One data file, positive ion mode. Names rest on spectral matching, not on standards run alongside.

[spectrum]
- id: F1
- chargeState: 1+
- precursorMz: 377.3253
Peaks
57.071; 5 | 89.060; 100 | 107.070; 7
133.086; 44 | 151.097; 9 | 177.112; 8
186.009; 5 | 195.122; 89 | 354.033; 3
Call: C21H45O5+; most likely C21H44O5 as [M+H]+. No structure assigned. Confidence 0.97. Retention 1.9 min.
Ranked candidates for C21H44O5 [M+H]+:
2-[2-[2-(2-tridecoxyethoxy)ethoxy]ethoxy]ethanol, CCCCCCCCCCCCCOCCOCCOCCOCCO 46%
2-[2-[2-[2-(11-methyldodecoxy)ethoxy]ethoxy]ethoxy]ethanol, CC(C)CCCCCCCCCCOCCOCCOCCOCCO 3%
something else 51%
Peak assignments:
195.122 = C8H19O5+
151.097 = C6H15O4+
107.070 = C4H11O3+
57.071 = C4H9+

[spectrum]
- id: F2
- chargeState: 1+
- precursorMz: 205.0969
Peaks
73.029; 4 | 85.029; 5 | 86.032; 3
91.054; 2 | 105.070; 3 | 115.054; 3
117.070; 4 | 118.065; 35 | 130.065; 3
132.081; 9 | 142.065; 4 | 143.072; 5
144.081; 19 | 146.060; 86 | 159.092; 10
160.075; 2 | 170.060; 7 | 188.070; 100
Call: [M+H]+ of Tryptophan (C11H12N2O2); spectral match. NC(Cc1c[nH]c2ccccc12)C(=O)O. Retention 1.9 min.
Peak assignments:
188.070 = C11H10NO2+
170.060 = C11H8NO+
160.075 = C10H10NO+
159.092 = C10H11N2+ tryptophan immonium
146.060 = C9H8NO+
144.081 = C10H10N+
142.065 = C10H8N+
132.081 = C9H10N+
130.065 = C9H8N+ indolylmethyl (quinolinium)
118.065 = C8H8N+
117.070 = C9H9+
115.054 = C9H7+
91.054 = C7H7+

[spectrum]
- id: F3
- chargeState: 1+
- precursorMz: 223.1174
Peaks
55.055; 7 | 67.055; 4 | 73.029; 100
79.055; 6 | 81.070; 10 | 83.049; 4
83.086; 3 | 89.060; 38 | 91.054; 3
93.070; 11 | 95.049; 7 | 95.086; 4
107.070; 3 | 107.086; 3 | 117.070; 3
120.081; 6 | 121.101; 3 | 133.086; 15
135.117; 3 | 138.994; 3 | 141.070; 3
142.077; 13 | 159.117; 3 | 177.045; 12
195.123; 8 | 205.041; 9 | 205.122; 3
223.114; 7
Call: C9H19O6+; most likely C9H18O6 as [M+H]+. No structure assigned. Confidence 0.90. Retention 1.9 min.
Ranked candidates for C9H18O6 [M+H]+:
2-[2-[2-(2-hydroxyethoxy)ethoxy]ethoxy]ethyl formate, O=COCCOCCOCCOCCO 58%
something else 42%
Peak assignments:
195.123 = C8H19O5+
95.049 = C6H7O+
93.070 = C7H9+
89.060 = C4H9O2+
81.070 = C6H9+
79.055 = C6H7+
73.029 = C3H5O2+
55.055 = C4H7+

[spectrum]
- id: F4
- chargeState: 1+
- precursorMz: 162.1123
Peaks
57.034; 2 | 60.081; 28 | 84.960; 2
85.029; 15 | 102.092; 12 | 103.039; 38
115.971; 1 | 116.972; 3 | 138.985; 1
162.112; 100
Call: The ion is C7H16NO3+. Confidence 1.00. Retention 1.9 min.
Peak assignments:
162.112 = C7H16NO3+ precursor
103.039 = C4H7O3+
102.092 = C5H12NO+
85.029 = C4H5O2+
60.081 = C3H10N+
57.034 = C3H5O+

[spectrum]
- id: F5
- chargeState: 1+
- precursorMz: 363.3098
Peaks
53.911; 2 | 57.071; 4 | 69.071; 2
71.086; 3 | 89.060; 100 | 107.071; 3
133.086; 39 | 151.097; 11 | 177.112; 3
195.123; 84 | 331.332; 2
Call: C20H43O5+; most likely C20H42O5 as [M+H]+. No structure assigned. Confidence 0.98. Retention 1.9 min.
Ranked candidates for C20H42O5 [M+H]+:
3,6,9,12-Tetraoxatetracosan-1-ol, CCCCCCCCCCCCOCCOCCOCCOCCO 30%
2-[2-[2-(2-dodecan-2-yloxyethoxy)ethoxy]ethoxy]ethanol, CCCCCCCCCCC(C)OCCOCCOCCOCCO 8%
something else 62%
Peak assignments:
195.123 = C8H19O5+
151.097 = C6H15O4+

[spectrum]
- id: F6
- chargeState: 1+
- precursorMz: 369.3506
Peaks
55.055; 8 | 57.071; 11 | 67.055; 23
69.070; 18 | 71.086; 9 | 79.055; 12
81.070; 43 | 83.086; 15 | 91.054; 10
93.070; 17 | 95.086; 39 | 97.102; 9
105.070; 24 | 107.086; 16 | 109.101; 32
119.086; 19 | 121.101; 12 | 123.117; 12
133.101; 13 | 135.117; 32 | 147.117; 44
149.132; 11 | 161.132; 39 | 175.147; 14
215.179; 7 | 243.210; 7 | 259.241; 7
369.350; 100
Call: The ion is C27H45+. Confidence 1.00. Retention 1.9 min.
Peak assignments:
369.350 = C27H45+ precursor
259.241 = C19H31+
215.179 = C16H23+
175.147 = C13H19+
161.132 = C12H17+
149.132 = C11H17+
147.117 = C11H15+
135.117 = C10H15+
123.117 = C9H15+
121.101 = C9H13+
119.086 = C9H11+
109.101 = C8H13+
107.086 = C8H11+
105.070 = C8H9+
97.102 = C7H13+
95.086 = C7H11+
93.070 = C7H9+
91.054 = C7H7+
83.086 = C6H11+
81.070 = C6H9+
79.055 = C6H7+
71.086 = C5H11+
69.070 = C5H9+
67.055 = C5H7+
57.071 = C4H9+
55.055 = C4H7+

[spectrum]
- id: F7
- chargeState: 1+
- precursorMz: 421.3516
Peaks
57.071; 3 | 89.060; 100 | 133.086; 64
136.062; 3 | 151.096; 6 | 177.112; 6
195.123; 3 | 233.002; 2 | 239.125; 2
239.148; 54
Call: C23H49O6+; most likely C23H48O6 as [M+H]+. No structure assigned. Confidence 0.99. Retention 2.0 min.
Ranked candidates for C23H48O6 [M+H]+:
2-[2-[2-[2-(2-tridecoxyethoxy)ethoxy]ethoxy]ethoxy]ethanol, CCCCCCCCCCCCCOCCOCCOCCOCCOCCO 16%
CCCCCCCCCCCC(C)OCCOCCOCCOCCOCCO (in silico) 8%
something else 76%
Peak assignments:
239.148 = C10H23O6+
151.096 = C6H15O4+

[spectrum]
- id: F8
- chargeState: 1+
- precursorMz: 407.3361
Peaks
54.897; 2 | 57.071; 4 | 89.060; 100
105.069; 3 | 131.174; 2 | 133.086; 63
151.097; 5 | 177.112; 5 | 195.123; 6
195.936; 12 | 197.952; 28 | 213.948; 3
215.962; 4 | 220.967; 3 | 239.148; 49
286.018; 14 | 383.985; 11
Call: Tentative: Laureth-5 (C22H46O6, [M+H]+), CCCCCCCCCCCCOCCOCCOCCOCCOCCO, or a close isomer. Chain isomers are possible. Retention 1.9 min.
Peak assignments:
239.148 = C10H23O6+
195.123 = C8H19O5+
151.097 = C6H15O4+
57.071 = C4H9+

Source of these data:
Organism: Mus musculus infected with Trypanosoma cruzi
Instrument: q-exactive plus
Sample metadata: material: left ventricle, inner wall; health: chronic Chagas disease; treatment: Trypanosoma cruzi infection
Project: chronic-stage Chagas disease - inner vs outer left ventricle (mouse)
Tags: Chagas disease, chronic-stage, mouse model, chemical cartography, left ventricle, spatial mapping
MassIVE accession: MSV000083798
